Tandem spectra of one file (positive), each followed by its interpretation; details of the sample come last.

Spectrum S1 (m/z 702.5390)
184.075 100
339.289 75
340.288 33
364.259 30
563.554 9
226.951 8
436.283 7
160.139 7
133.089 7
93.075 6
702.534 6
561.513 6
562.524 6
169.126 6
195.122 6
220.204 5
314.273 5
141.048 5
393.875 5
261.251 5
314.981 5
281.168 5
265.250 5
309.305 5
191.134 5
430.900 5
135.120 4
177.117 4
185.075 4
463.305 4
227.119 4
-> Ion formula C39H77NO7P+; adduct and structure open. Retention time: 9.4 min.
Annotated peaks: m/z 436.283 C21H43NO6P+; m/z 364.259 C18H39NO4P+; m/z 340.288 C20H38NO3+; m/z 339.289 C21H39O3+

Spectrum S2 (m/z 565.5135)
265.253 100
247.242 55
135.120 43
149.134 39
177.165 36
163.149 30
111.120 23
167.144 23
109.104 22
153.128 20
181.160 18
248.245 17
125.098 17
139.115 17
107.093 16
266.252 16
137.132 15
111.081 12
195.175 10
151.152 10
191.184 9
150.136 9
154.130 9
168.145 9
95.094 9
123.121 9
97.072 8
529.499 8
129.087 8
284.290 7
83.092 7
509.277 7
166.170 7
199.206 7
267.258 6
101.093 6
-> Ion formula C36H69O4+; adduct and structure open. Likely class: Fatty Acyls. Retention time: 8.8 min.
Annotated peaks: m/z 529.499 C36H65O2+ loss of 2 H2O; m/z 265.253 C18H33O+; m/z 247.242 C18H31+; m/z 199.206 C13H27O+; m/z 195.175 C13H23O+; m/z 181.160 C12H21O+; m/z 177.165 C13H21+; m/z 167.144 C11H19O+; m/z 163.149 C12H19+; m/z 153.128 C10H17O+; m/z 137.132 C10H17+; m/z 111.081 C7H11O+

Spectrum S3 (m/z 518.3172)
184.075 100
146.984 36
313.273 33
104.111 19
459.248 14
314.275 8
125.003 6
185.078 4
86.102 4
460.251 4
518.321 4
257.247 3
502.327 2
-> Ion formula C24H50NNaO7P+; adduct and structure open. Likely class: Glycerophospholipids. Retention time: 6.5 min.
Annotated peaks: m/z 518.321 C24H50NNaO7P+ (precursor); m/z 459.248 C21H41NaO7P+ loss of C3H9N; m/z 313.273 C19H37O3+; m/z 146.984 C4H4O4P+

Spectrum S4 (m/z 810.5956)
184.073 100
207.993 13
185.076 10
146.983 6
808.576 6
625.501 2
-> Ion C46H85NO8P+, likely [M+H]+ of C46H84NO8P; structure open. Likely class: Glycerophospholipids. Retention time: 13.2 min.
Annotated peaks: m/z 207.993 C9H5O4P+•

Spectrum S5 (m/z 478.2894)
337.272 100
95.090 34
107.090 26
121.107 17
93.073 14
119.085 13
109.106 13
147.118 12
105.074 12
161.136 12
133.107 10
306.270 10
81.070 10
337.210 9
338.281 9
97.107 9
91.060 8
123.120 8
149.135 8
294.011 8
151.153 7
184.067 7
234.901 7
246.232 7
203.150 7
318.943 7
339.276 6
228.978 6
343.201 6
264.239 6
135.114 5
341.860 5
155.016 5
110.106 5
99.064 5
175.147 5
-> lysophosphatidylethanolamine; LPE 18:2; C23H44NO7P; [M+H]+. Retention time: 6.3 min.
Annotated peaks: m/z 343.201 C18H32O4P+; m/z 338.281 C17H41NO3P+; m/z 337.272 C21H37O3+; m/z 175.147 C13H19+; m/z 147.118 C11H15+; m/z 119.085 C9H11+; m/z 81.070 C6H9+

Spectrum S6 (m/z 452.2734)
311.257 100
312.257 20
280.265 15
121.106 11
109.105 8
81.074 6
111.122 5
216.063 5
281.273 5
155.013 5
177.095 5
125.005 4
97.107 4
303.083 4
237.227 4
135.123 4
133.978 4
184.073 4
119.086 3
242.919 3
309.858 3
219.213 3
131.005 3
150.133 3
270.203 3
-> Level 3: LPE 16:1 | C21H42NO7P | [M+H]+. The chain is known only by its carbons and double bonds. Retention time: 6.1 min.
Annotated peaks: m/z 311.257 C19H35O3+; m/z 280.265 C18H34NO+; m/z 216.063 C5H15NO6P+

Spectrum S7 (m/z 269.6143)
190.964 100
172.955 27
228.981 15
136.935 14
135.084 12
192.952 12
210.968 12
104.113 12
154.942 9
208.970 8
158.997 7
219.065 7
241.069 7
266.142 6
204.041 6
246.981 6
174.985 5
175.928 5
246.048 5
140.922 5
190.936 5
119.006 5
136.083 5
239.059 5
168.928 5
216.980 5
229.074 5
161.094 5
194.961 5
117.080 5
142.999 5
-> Not annotated. Retention time: 6.1 min.

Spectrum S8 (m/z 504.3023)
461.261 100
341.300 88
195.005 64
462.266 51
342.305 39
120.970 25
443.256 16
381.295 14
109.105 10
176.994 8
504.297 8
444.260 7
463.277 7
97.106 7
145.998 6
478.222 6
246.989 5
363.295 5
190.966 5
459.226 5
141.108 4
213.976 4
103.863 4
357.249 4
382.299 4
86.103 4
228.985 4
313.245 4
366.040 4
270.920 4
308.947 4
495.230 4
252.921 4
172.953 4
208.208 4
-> Tentative: LPE 18:0 (C23H48NO7P, [M+Na]+). Compound class: lysophosphatidylethanolamine. Retention time: 7.2 min.
Annotated peaks: m/z 461.261 C21H43NaO7P+ loss of C2H5N; m/z 443.256 C21H41NaO6P+ loss of C2H7NO; m/z 145.998 C2H6NNaO3P+; m/z 120.970 C2H2O4P+

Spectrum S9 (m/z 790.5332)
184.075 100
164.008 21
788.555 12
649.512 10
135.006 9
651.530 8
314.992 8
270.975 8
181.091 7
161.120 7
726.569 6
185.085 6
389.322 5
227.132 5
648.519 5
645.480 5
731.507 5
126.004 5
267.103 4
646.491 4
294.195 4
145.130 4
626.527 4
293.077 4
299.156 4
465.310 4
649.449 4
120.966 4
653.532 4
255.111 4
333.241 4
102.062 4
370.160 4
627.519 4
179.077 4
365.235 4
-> Best ion formula, uncertain: C45H77NO8P+. Likely class: Glycerophospholipids. Retention time: 10.1 min.
Annotated peaks: m/z 731.507 C43H72O7P+ loss of C2H5NO; m/z 293.077 C11H18O7P+; m/z 267.103 C17H15O3+

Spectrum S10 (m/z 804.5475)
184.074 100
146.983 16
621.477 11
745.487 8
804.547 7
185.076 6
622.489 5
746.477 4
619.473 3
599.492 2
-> Lipid PC 38:7 (C46H78NO8P, [M+H]+); chains and positions are not fixed. Retention time: 9.9 min.
Annotated peaks: m/z 804.547 C46H79NO8P+ (precursor); m/z 746.477 C42H69NO8P+ loss of C4H10; m/z 745.487 C43H70O8P+ loss of C3H9N; m/z 146.983 C4H4O4P+

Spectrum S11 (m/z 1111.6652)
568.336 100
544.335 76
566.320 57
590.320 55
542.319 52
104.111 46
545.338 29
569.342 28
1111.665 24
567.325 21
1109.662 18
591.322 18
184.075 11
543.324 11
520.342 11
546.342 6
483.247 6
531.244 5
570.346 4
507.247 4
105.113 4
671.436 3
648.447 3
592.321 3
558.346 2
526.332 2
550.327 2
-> No annotation. Retention time: 6.4 min.

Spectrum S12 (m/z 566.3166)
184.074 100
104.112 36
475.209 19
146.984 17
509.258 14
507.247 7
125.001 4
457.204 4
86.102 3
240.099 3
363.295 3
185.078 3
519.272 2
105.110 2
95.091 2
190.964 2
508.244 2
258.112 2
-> Ion formula C28H50NNaO7P+; adduct and structure open. Likely class: Glycerophospholipids. Retention time: 6.7 min.
Annotated peaks: m/z 507.247 C25H41NaO7P+ loss of C3H9N; m/z 146.984 C4H4O4P+

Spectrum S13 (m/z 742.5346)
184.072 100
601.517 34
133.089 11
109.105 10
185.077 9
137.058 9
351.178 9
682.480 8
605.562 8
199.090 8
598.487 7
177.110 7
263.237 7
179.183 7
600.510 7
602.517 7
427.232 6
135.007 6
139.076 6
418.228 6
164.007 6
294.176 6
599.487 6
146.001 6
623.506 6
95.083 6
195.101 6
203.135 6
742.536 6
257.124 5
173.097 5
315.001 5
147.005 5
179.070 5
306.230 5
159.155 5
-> Ion formula C41H77NO8P+; adduct and structure open. Likely class: Glycerophospholipids. Retention time: 9.5 min.
Annotated peaks: m/z 742.536 C41H77NO8P+ (precursor); m/z 682.480 C38H69NO7P+ loss of C3H8O; m/z 602.517 C38H68NO4+; m/z 601.517 C39H69O4+; m/z 600.510 C35H71NO4P+; m/z 598.487 C38H64NO4+; m/z 306.230 C15H32NO5+; m/z 263.237 C18H31O+; m/z 195.101 C11H15O3+; m/z 179.070 C10H11O3+; m/z 173.097 C12H13O+; m/z 147.005 CH8O6P+; m/z 146.001 C4H5NO3P+; m/z 139.076 C8H11O2+

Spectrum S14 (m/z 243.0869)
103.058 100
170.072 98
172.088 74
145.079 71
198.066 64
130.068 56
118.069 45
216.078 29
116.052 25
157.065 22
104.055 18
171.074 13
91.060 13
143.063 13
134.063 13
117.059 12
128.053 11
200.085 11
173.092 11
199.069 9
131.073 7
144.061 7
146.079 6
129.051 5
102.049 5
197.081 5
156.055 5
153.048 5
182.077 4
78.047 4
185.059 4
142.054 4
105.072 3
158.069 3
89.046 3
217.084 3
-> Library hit: lumichrome; C12H10N4O2; [M+H]+; Cc1cc2nc3[nH]c(=O)[nH]c(=O)c3nc2cc1C. No standard was run, so an isomer is possible. Class: Organoheterocyclic compounds / Pteridines and derivatives. Retention time: 3.8 min.
Annotated peaks: m/z 216.078 C11H10N3O2+ loss of HCN; m/z 198.066 C11H8N3O+ loss of CH3NO; m/z 172.088 C10H10N3+ loss of C2HNO2; m/z 170.072 C10H8N3+ loss of C2H3NO2; m/z 156.055 C9H6N3+ loss of C3H5NO2

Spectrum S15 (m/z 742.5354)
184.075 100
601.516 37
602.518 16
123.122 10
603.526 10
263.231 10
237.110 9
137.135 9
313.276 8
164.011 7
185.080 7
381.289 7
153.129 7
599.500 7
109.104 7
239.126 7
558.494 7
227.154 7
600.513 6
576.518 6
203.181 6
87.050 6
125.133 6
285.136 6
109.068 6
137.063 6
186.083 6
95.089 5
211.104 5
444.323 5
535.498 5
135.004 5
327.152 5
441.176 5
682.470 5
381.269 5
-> Ion formula C41H77NO8P+; adduct and structure open. Retention time: 8.9 min.
Annotated peaks: m/z 601.516 C39H69O4+; m/z 600.513 C35H71NO4P+; m/z 444.323 C24H47NO4P+; m/z 313.276 C19H37O3+; m/z 239.126 C13H19O4+; m/z 203.181 C15H23+; m/z 164.011 C4H7NO4P+; m/z 153.129 C10H17O+; m/z 125.133 C9H17+

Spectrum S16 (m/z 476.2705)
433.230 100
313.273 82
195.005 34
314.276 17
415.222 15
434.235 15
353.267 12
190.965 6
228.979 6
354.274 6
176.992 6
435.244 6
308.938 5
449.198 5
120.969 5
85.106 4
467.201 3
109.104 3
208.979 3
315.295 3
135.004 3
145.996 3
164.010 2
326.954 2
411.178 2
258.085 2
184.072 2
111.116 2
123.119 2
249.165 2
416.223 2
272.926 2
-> [M+Na]+ of C21H44NO7P. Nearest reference: LPE 16:0; the fit is partial. (lysophosphatidylethanolamine). Retention time: 6.5 min.
Annotated peaks: m/z 433.230 C19H39NaO7P+ loss of C2H5N; m/z 415.222 C19H37NaO6P+ loss of C2H7NO; m/z 353.267 C19H38NaO4+; m/z 313.273 C19H37O3+; m/z 176.992 C3H7NaO5P+; m/z 120.969 C2H2O4P+

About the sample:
Organism: Mus musculus
Acquired on: maXis 4G
Preparation in this study: Samples extracted with methanol-water (7:3) with sulfadimethoxine internal standard; reverse phase C18 LC-MS on a maXis qTOF, positive electrospray.
Study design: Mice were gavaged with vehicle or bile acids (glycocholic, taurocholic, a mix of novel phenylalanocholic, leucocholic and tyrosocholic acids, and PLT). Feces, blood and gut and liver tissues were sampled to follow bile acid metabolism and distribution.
Treatment: PLT bile acid gavage
Material: liver
Extract: methanol-water (7:3)
Dataset: Bile acids gavage experiment
MassIVE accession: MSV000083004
